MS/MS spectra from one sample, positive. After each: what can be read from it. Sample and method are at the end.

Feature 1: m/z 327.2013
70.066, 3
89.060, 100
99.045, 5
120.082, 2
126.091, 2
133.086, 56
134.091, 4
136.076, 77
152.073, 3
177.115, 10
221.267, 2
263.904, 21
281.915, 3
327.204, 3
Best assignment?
Fragment formulas: 133.086 C6H13O3+, 89.060 C4H9O2+. heptaethylene glycol, OCCOCCOCCOCCOCCOCCOCCO; C14H30O8, [M+H]+. No standard was run. RT = 1.8 min.
Structure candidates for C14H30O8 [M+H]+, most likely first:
  heptaethylene glycol, OCCOCCOCCOCCOCCOCCOCCO: 0.93
  none of these: 0.07

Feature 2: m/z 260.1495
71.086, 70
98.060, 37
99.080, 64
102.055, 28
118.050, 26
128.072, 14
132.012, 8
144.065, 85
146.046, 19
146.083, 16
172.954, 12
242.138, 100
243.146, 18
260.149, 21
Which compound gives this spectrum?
Assigned ions: 242.138 C12H20NO4+, 144.065 C6H10NO3+, 99.080 C6H11O+, 71.086 C5H11+. C12H22NO5+; most likely C12H21NO5 as [M+H]+. No structure assigned. RT = 1.8 min.
Structure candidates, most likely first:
  CCCCCC(=O)NC1C(O)OC(CO)C(O)C1O as [M+H-H2O]+: 0.15
  4-(hexanoylamino)-5-methoxy-5-oxopentanoic acid, CCCCCC(=O)NC(CCC(=O)O)C(=O)OC as [M+H]+: 0.04
  aminoadipic-acid-C6:0, CCCCCC(=O)NC(CCCC(=O)O)C(=O)O as [M+H]+ (in silico): 0.03
  none of these: 0.78

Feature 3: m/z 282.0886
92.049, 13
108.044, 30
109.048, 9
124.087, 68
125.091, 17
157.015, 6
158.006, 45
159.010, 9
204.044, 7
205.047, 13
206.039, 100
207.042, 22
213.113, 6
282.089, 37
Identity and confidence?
Unknown. RT = 1.9 min

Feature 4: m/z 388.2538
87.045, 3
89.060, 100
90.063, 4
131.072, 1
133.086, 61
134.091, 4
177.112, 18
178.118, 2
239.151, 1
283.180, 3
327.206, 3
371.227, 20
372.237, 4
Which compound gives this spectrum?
Peaks explained: 371.227 C16H35O9+, 177.112 C8H17O4+, 133.086 C6H13O3+, 89.060 C4H9O2+. Octaethylene glycol, OCCOCCOCCOCCOCCOCCOCCOCCO; C16H34O9, [M+NH4]+. No standard was run. RT = 2.0 min.
Structure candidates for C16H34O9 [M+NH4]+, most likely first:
  Octaethylene glycol, OCCOCCOCCOCCOCCOCCOCCOCCO: 0.90
  none of these: 0.10

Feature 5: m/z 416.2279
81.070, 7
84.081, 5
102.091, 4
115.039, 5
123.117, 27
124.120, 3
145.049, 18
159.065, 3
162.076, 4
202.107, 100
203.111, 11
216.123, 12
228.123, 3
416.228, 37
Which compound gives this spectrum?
C20H34NO8+; most likely C20H33NO8 as [M+H]+. No structure assigned. RT = 2.0 min.
Structure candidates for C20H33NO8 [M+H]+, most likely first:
  COC(=O)CCC(=O)OC1CC(C)(C)N(CCOC(=O)CCC(=O)O)C(C)(C)C1 (in silico): 0.21
  none of these: 0.79

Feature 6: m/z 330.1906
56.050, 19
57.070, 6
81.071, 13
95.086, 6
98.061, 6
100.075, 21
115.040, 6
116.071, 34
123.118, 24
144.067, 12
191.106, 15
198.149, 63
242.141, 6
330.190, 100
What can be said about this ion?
The ion is C16H28NO6+. RT = 2.2 min

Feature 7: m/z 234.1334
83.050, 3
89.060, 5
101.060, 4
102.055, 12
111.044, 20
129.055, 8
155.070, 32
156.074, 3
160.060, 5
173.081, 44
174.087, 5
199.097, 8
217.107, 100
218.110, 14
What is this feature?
The ion is C10H20NO5+. RT = 2.2 min

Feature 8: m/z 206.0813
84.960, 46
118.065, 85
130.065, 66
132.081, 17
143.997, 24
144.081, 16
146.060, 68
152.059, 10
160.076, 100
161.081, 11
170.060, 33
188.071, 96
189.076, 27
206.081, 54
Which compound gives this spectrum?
C11H11NO3, [M+H]+: Indolelactic acid or an isomer (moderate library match). O=C(O)C(O)Cc1c[nH]c2ccccc12. RT = 2.3 min

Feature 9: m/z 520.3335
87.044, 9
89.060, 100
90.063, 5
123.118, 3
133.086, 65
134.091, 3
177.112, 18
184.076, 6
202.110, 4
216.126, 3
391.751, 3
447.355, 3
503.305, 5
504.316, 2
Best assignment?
Peaks explained: 133.086 C6H13O3+, 89.060 C4H9O2+. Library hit: undecaethylene glycol; C22H46O12; [M+NH4]+; OCCOCCOCCOCCOCCOCCOCCOCCOCCOCCOCCO. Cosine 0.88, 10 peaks. RT = 2.3 min

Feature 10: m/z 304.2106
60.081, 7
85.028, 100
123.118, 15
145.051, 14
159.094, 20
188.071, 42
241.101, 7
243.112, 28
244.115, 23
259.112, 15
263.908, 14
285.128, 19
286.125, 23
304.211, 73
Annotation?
Fragments are those of a acylcarnitine. Mass fits CAR 8:0;O, C15H29NO5, as [M+H]+. RT = 2.3 min

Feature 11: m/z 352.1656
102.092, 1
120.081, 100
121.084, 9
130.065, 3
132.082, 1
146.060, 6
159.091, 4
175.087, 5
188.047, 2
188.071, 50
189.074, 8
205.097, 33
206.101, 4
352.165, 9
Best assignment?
Fragments: 188.071 C11H10NO2+, 120.081 C8H10N+. [M+H]+, C20H21N3O3, NC(Cc1ccccc1)C(=O)NC(Cc1c[nH]c2ccccc12)C(=O)O, H-phe-trp-oh [level 2]. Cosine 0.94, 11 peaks. RT = 2.4 min

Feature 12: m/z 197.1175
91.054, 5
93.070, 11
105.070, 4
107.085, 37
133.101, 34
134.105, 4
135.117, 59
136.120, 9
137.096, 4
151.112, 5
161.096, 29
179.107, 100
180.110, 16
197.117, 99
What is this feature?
Neutral losses: H2O (water) to 179.107. Putatively Loliolide (C11H16O3, [M+H]+): CC1(C)CC(O)CC2(C)OC(=O)C=C12. RT = 2.4 min

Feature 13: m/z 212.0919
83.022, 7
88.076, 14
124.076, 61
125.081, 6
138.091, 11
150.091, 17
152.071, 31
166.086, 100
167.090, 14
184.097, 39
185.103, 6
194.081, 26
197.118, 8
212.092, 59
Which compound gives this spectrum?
Fragment formulas: 184.097 C9H14NO3+, 166.086 C9H12NO2+, 152.071 C8H10NO2+, 124.076 C7H10NO+. The ion is C10H14NO4+. RT = 2.4 min

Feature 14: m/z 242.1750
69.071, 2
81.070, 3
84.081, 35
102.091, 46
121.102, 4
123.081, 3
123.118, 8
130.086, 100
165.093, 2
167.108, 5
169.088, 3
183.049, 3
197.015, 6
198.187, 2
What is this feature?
The ion is C13H24NO3+. RT = 2.4 min.
Structure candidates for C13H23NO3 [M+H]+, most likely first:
  1-(heptanoylamino)cyclopentane-1-carboxylic acid, CCCCCCC(=O)NC1(C(=O)O)CCCC1: 0.10
  none of these: 0.90

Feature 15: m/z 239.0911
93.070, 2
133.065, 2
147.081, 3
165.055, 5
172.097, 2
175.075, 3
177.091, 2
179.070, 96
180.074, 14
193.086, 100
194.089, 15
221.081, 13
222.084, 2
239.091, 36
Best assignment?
C12H15O5+; most likely C12H14O5 as [M+H]+. No structure assigned. RT = 2.4 min.
Structure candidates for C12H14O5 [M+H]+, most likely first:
  3-carboxy-4-methyl-5-propylene-2-furanpropanoic acid, CC=Cc1oc(CCC(=O)O)c(C(=O)O)c1C: 0.40
  3,4-dimethyl-5-carboxyethyl-2-furanacrylic acid, Cc1c(C=CC(=O)O)oc(CCC(=O)O)c1C: 0.05
  none of these: 0.55

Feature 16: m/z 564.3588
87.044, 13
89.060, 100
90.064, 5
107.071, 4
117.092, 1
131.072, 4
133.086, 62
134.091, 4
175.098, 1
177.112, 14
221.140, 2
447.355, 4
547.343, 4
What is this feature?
[M+NH4]+ of dodecaethylene glycol (C24H50O13); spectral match. C(COCCOCCOCCOCCOCCOCCOCCOCCOCCO)OCCOCCO. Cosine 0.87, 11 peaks. RT = 2.4 min

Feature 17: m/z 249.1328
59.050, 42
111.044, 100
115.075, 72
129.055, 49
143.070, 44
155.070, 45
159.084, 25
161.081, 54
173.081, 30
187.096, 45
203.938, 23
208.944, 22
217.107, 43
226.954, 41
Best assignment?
Fragments: 115.075 C6H11O2+, 111.044 C6H7O2+. C11H21O6+; most likely C11H20O6 as [M+H]+. No structure assigned. RT = 2.4 min.
Structure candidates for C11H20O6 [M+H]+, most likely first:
  6-O-[2-(2-hydroxyethoxy)ethyl] 1-O-methyl hexanedioate, COC(=O)CCCCC(=O)OCCOCCO (in silico): 0.07
  O=C(O)CCCCCC(=O)OCCOCCO (in silico): 0.04
  COCCOC(=O)CCCCC(=O)OCCO (in silico): 0.03
  none of these: 0.86

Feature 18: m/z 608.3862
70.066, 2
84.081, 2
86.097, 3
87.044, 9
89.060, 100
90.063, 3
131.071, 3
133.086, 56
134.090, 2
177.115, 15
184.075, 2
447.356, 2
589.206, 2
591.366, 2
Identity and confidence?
[M+NH4]+ of C26H54O14. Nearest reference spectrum HO-PEG13-OH, OCCOCCOCCOCCOCCOCCOCCOCCOCCOCCOCCOCCOCCO; the fit is partial, so an isomer is as likely. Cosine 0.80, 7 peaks. RT = 2.5 min

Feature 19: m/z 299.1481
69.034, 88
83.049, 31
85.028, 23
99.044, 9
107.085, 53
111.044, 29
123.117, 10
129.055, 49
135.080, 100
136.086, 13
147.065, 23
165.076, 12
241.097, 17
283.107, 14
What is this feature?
Peaks explained: 135.080 C9H11O+, 69.034 C4H5O+. C15H23O6+; most likely C15H22O6 as [M+H]+. No structure assigned. RT = 2.5 min.
Structure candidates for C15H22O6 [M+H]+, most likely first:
  Cc1ccc(C2OCC(O)C(C(O)C(O)CO)O2)cc1C: 0.14
  Cc1ccc(C2OC(CO)C(O)C(C(O)CO)O2)cc1C: 0.11
  Cc1ccc(C2OCC(O)C(C(O)C(O)CO)O2)c(C)c1: 0.05
  none of these: 0.70

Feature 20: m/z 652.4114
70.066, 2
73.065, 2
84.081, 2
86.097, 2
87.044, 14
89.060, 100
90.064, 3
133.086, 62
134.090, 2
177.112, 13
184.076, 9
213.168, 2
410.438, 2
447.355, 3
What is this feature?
Level 3: C28H58O15 | [M+NH4]+ | HO-PEG14-OH or isomer | OCCOCCOCCOCCOCCOCCOCCOCCOCCOCCOCCOCCOCCOCCO. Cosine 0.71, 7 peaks. RT = 2.6 min

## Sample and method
Organism: Homo sapiens
MS platform: Q Exactive
Preparation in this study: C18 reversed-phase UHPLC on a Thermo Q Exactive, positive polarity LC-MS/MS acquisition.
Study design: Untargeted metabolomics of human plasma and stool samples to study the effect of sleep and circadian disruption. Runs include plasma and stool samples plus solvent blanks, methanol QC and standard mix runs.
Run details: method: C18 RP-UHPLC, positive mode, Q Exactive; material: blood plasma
Dataset: ONR HumanStudy
